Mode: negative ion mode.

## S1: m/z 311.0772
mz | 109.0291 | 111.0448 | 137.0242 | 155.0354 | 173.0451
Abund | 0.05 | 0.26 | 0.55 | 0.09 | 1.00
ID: Composition C14H15O8-; not identified further. Class: Organooxygen compounds. Confidence 1.00. tR 1.9 min. Energy setting: 30.
Peak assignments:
  109.0291 = C6H5O2-
  111.0448 = C6H7O2-
  137.0242 = C7H5O3-
  155.0354 = C7H7O4-
  173.0451 = C7H9O5-

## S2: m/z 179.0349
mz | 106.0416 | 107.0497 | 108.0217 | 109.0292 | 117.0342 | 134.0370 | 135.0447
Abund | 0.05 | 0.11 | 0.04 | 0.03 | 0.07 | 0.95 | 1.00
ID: [M-H]- of Caffeic acid (C9H8O4); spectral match. O=C(O)C=Cc1ccc(O)c(O)c1. Belongs to Phenylpropanoids and polyketides > Cinnamic acids and derivatives. tR 3.0 min. Energy setting: 30.
Peak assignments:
  107.0497 = C7H7O- (loss of C2O3)
  109.0292 = C6H5O2- (*c1ccc(O)c(O)c1)
  117.0342 = C8H5O- (loss of CH2O3)
  134.0370 = C8H6O2-•
  135.0447 = C8H7O2- (loss of CO2)

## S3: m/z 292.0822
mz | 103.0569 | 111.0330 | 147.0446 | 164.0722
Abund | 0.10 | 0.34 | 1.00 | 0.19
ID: C14H14NO6-; most likely C14H15NO6 as [M-H]-. No structure assigned. Class: Carboxylic acids and derivatives. Confidence 0.97. tR 3.6 min. Energy setting: 30.
Peak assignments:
  111.0330 = C5H5NO2-•
  147.0446 = C9H7O2-
  164.0722 = C9H10NO2-

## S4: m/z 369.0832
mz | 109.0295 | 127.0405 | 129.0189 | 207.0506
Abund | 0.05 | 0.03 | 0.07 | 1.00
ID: C16H17O10-; most likely C16H18O10 as [M-H]-. No structure assigned. Confidence 1.00. tR 2.4 min. Energy setting: 30.
Possible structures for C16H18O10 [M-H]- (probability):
  O=C(C=Cc1ccc(O)c(O)c1)OC1CC(O)(C(=O)O)C(O)C(O)C1O: 0.13
  O=C(C=Cc1ccc(O)c(O)c1)OC1C(O)C(O)CC(O)(C(=O)O)C1O (in silico): 0.06
  not listed: 0.81
Peak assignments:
  109.0295 = C6H5O2-
  129.0189 = C5H5O4-
  207.0506 = C7H11O7-

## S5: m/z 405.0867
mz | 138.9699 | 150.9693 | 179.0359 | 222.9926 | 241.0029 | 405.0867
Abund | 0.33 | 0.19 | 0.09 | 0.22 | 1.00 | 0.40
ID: C16H21O10S-; most likely C16H22O10S as [M-H]-. No structure assigned. Confidence 0.97. tR 3.9 min. Energy setting: 30.
Possible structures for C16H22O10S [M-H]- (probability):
  C=CCc1ccc(OC2OC(COS(=O)(=O)O)C(O)C(O)C2O)c(OC)c1 (in silico): 0.06
  CC(=O)CCc1ccc(OC2OC(COS(=O)(=O)O)C(O)C(O)C2O)cc1 (in silico): 0.04
  not listed: 0.90
Peak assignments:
  138.9699 = C2H3O5S-
  241.0029 = C6H9O8S-
  405.0867 = C16H21O10S- precursor

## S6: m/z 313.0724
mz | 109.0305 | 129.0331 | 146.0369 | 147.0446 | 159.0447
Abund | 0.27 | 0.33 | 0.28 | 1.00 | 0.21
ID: Composition C17H13O6-; not identified further. Confidence 1.00. tR 3.6 min. Energy setting: 30.
Peak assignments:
  146.0369 = C9H6O2-•
  147.0446 = C9H7O2-
  159.0447 = C10H7O2-

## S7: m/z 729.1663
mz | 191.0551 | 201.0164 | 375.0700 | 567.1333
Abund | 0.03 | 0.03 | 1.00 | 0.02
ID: Composition C32H34NaO18-; not identified further. Another ion of the same compound would help confirm this. Confidence 0.98. tR 3.1 min. Energy setting: 30.
Peak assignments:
  375.0700 = C16H16NaO9-

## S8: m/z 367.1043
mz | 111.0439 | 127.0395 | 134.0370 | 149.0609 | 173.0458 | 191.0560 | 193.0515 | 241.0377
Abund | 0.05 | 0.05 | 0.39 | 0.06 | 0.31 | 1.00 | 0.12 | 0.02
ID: Formula C17H20O9, ion [M-H]-. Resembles 3-O-Feruloylquinic acid (COc1cc(C=CC(=O)OC2CC(O)(C(=O)O)CC(O)C2O)ccc1O) but not peak for peak; possibly an isomer. The spectrum does not separate it from 4-Feruloylquinic acid (COc1cc(C=CC(=O)OC2C(O)CC(O)(C(=O)O)CC2O)ccc1O). Class: Organic oxygen compounds > Organooxygen compounds. tR 3.7 min. Energy setting: 30.
Peak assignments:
  127.0395 = C6H7O3-
  134.0370 = C8H6O2-•
  149.0609 = C9H9O2-
  173.0458 = C7H9O5-
  191.0560 = C7H11O6-

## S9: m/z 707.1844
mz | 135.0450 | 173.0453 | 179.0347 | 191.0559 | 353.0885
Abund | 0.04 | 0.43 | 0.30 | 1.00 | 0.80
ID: Composition C32H35O18-; not identified further. Confidence 1.00. tR 3.1 min. Energy setting: 30.
Peak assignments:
  173.0453 = C7H9O5-
  179.0347 = C9H7O4-
  191.0559 = C7H11O6-
  353.0885 = C16H17O9-

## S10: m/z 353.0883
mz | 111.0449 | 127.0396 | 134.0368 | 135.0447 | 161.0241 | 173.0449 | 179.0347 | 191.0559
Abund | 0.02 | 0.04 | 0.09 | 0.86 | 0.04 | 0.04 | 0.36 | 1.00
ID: Neutral formula C16H18O9 ([M-H]-); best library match Chlorogenic Acid, SMILES O=C(C=Cc1ccc(O)c(O)c1)OC1CC(O)(C(=O)O)CC(O)C1O. Compound class: Organic oxygen compounds > Organooxygen compounds. tR 1.6 min. Energy setting: 30.
Peak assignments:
  111.0449 = C6H7O2-
  127.0396 = C6H7O3-
  135.0447 = C8H7O2- (*C=Cc1ccc(O)c(O)c1)
  161.0241 = C9H5O3- (*C(=O)C=Cc1ccc(O)c(O)c1)
  173.0449 = C7H9O5- (*C1CC(O)(C(=O)O)CC(O)C1O)
  179.0347 = C9H7O4- caffeate
  191.0559 = C7H11O6- quinate

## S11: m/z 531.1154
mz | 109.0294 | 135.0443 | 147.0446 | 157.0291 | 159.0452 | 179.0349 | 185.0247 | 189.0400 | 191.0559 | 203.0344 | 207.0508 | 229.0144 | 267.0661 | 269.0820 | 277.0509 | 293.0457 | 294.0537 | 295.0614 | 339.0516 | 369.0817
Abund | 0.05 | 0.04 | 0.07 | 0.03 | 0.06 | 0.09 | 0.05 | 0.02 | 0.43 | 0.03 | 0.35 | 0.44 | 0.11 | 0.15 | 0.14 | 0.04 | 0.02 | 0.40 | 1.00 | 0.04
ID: C25H23O13-; most likely C25H24O13 as [M-H]-. No structure assigned. Confidence 1.00. tR 3.7 min. Energy setting: 30.
Possible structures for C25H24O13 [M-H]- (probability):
  O=C(O)CC1OCC(O)C(O)C1OC(=O)C1=Cc2cc(O)c(O)cc2C(c2ccc(O)c(O)c2)C1C(=O)O: 0.33
  not listed: 0.67
Peak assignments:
  109.0294 = C6H5O2-
  147.0446 = C9H7O2-
  159.0452 = C10H7O2-
  179.0349 = C9H7O4-
  191.0559 = C7H11O6-
  207.0508 = C7H11O7-
  267.0661 = C16H11O4-
  269.0820 = C16H13O4-
  277.0509 = C17H9O4-
  293.0457 = C17H9O5-
  295.0614 = C17H11O5-
  339.0516 = C18H11O7-
  369.0817 = C16H17O10-

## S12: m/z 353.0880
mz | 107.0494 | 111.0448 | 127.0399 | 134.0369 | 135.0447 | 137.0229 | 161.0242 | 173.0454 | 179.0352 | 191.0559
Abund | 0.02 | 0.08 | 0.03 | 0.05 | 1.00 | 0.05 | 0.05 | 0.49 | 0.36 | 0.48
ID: Composition C16H17O9-; not identified further. Class: Cinnamic acids and derivatives. Confidence 1.00. tR 2.2 min. Energy setting: 30.
Peak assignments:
  111.0448 = C6H7O2-
  135.0447 = C8H7O2-
  161.0242 = C9H5O3-
  173.0454 = C7H9O5-
  179.0352 = C9H7O4-
  191.0559 = C7H11O6-

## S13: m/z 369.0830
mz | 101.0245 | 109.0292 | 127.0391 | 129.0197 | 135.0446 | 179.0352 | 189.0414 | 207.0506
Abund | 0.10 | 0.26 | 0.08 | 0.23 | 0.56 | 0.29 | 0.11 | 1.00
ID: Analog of Chlorogenic Acid (O=C(C=Cc1ccc(O)c(O)c1)OC1CC(O)(C(=O)O)CC(O)C1O); mass difference +15.9949, +O. Likely C16H18O10, observed as [M-H]-. Most simply an extra oxygen (hydroxylated or oxidized form), position undetermined. The link is tentative. tR 1.5 min. Energy setting: 30.
Peak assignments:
  101.0245 = C4H5O3-
  109.0292 = C6H5O2-
  127.0391 = C6H7O3-
  135.0446 = C8H7O2-
  179.0352 = C9H7O4-
  207.0506 = C7H11O7-

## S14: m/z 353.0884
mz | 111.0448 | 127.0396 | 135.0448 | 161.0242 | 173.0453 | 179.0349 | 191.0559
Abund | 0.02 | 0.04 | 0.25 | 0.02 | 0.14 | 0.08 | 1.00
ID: [M-H]- of Chlorogenic Acid (C16H18O9); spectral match. O=C(C=Cc1ccc(O)c(O)c1)OC1CC(O)(C(=O)O)CC(O)C1O. Class: Organic oxygen compounds / Organooxygen compounds. tR 3.1 min. Energy setting: 30.
Peak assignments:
  111.0448 = C6H7O2-
  127.0396 = C6H7O3-
  135.0448 = C8H7O2- (*C=Cc1ccc(O)c(O)c1)
  161.0242 = C9H5O3- (*C(=O)C=Cc1ccc(O)c(O)c1)
  173.0453 = C7H9O5- (*C1CC(O)(C(=O)O)CC(O)C1O)
  191.0559 = C7H11O6- quinate

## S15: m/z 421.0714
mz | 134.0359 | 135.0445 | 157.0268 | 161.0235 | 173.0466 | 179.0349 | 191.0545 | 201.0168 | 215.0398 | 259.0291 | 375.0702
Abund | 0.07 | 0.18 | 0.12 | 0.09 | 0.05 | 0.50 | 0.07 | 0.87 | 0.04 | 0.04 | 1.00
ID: No confident match or formula. tR 1.5 min. Energy setting: 30.

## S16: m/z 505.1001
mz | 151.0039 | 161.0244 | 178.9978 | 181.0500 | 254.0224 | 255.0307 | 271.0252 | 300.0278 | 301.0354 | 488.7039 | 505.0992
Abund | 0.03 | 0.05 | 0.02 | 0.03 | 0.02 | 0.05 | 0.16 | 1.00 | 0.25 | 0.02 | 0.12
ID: Neutral formula C23H22O13 ([M-H]-); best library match Quercetin-3-O-glucosyl-6''-acetate, SMILES CC(=O)OCC1OC(Oc2c(-c3ccc(O)c(O)c3)oc3cc(O)cc(O)c3c2=O)C(O)C(O)C1O. No standard was run, so an isomer is possible. Compound class: Flavonoids. tR 3.9 min. Energy setting: 30.
Peak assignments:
  300.0278 = C15H8O7-•
  301.0354 = C15H9O7-
  505.0992 = C23H21O13- precursor

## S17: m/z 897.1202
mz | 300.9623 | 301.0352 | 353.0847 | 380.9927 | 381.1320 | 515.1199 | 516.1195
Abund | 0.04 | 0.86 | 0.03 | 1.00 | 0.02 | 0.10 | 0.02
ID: Unknown. tR 3.8 min. Energy setting: 30.

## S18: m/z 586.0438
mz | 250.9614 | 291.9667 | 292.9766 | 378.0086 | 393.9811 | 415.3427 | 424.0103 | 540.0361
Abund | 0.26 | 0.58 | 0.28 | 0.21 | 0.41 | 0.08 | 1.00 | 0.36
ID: No annotation. tR 3.1 min. Energy setting: 30.

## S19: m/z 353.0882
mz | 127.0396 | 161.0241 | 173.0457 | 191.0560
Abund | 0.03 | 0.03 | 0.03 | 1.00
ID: Composition C16H17O9-; not identified further. Class: Organooxygen compounds. May be an in-source fragment. Confidence 1.00. tR 3.6 min. Energy setting: 30.
Peak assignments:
  191.0560 = C7H11O6-

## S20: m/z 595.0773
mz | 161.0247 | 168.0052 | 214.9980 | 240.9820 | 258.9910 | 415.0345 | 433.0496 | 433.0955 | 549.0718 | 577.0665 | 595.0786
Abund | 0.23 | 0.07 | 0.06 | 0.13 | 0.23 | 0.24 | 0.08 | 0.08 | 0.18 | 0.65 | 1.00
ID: Composition C25H23O15S-; not identified further. Class: Organooxygen compounds. Confidence 0.98. tR 3.7 min. Energy setting: 30.
Peak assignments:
  161.0247 = C9H5O3-
  168.0052 = C7H4O5-•
  258.9910 = C9H7O7S-
  415.0345 = C16H15O11S-
  433.0955 = C21H21O8S-
  549.0718 = C24H21O13S- (loss of CH2O2)
  577.0665 = C25H21O14S- (loss of H2O)
  595.0786 = C25H23O15S- precursor

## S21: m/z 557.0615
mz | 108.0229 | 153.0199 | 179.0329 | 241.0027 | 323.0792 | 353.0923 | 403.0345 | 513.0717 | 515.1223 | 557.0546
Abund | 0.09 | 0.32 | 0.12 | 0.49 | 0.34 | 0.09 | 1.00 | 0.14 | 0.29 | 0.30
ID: C22H21O15S-; most likely C22H22O15S as [M-H]-. No structure assigned. Confidence 0.97. tR 3.8 min. Energy setting: 30.
Possible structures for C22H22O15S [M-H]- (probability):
  O=C(C=Cc1ccc(O)c(O)c1)OCC1OC(Oc2ccc(C(=O)O)cc2O)C(O)C(OS(=O)(=O)O)C1O (in silico): 0.10
  not listed: 0.90
Peak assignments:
  153.0199 = C7H5O4-
  241.0027 = C6H9O8S-
  403.0345 = C15H15O11S-
  513.0717 = C21H21O13S- (loss of CO2)
  557.0546 = C22H21O15S- precursor

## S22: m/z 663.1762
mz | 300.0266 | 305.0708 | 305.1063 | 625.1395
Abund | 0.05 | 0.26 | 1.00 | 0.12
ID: No annotation. tR 3.8 min. Energy setting: 30.

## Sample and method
Source: Ipomoea batatas
Acquired on: Shimadzu LCMS-9030
Method: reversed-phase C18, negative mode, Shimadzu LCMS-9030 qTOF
Strain: Atacama
Extract: 80% methanol
Material: leaves
Sample: sample source: leaves Biological Replication; number: 2
Dataset: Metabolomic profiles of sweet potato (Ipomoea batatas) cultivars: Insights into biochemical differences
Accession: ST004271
